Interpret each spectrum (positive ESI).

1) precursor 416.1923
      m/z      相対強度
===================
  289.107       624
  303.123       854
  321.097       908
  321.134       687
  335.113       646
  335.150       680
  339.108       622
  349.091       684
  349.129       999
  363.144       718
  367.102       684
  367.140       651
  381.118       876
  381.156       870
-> Ion C19H30NO9+, likely [M+NH4]+ of C19H26O9; structure open. (p = 0.91). Elutes at 5.1 min.
Peak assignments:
  289.107 C16H17O5+
  303.123 C17H19O5+
  321.097 C16H17O7+ loss of C3H13NO2
  321.134 C17H21O6+ loss of C2H9NO3
  335.113 C17H19O7+ loss of C2H11NO2
  335.150 C18H23O6+ loss of CH7NO3
  339.108 C16H19O8+ loss of C3H11NO
  349.129 C18H21O7+ loss of CH9NO2
  363.144 C19H23O7+ loss of 2 H2O + NH3
  367.140 C18H23O8+ loss of CH7NO
  381.156 C19H25O8+ loss of H2O + NH3

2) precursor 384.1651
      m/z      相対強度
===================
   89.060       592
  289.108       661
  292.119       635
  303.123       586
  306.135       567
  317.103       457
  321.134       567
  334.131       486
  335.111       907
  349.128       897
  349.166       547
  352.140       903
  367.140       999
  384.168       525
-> Ion formula C18H26NO8+; adduct and structure open. (p = 1.00). Elutes at 5.1 min.
Peak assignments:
  89.060 C4H9O2+
  289.108 C16H17O5+ loss of C2H9NO3
  292.119 C15H18NO5+ loss of C3H8O3
  303.123 C17H19O5+ loss of CH7NO3
  317.103 C17H17O6+ loss of CH9NO2
  321.134 C17H21O6+ loss of CH5NO2
  349.128 C18H21O7+ loss of H2O + NH3
  352.140 C17H22NO7+ loss of CH4O
  367.140 C18H23O8+ loss of NH3
  384.168 C18H26NO8+ precursor

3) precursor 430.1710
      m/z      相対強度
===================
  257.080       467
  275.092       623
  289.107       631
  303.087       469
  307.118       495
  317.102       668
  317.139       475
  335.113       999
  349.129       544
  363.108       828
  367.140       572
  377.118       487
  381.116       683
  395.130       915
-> Ion C19H28NO10+, likely [M+NH4]+ of C19H24O10; structure open. (p = 0.96). Elutes at 5.1 min.
Peak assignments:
  289.107 C16H17O5+
  303.087 C16H15O6+
  307.118 C16H19O6+
  317.102 C17H17O6+
  317.139 C18H21O5+
  335.113 C17H19O7+ loss of C2H9NO3
  349.129 C18H21O7+ loss of CH7NO3
  363.108 C18H19O8+ loss of CH9NO2
  367.140 C18H23O8+ loss of CH5NO2

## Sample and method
Source given for the study: environmental samples
Mass spectrometer: Q Exactive
Preparation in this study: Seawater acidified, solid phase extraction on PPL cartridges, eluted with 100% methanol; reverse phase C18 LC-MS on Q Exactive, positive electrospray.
This injection: extract: solid phase extraction (PPL), methanol; method: C18 reverse phase, Q Exactive, positive ESI; setting: Station M; material: dissolved organic matter from seawater (PPL extract)
Project: Lab ETNP 2017 and 2018
Repository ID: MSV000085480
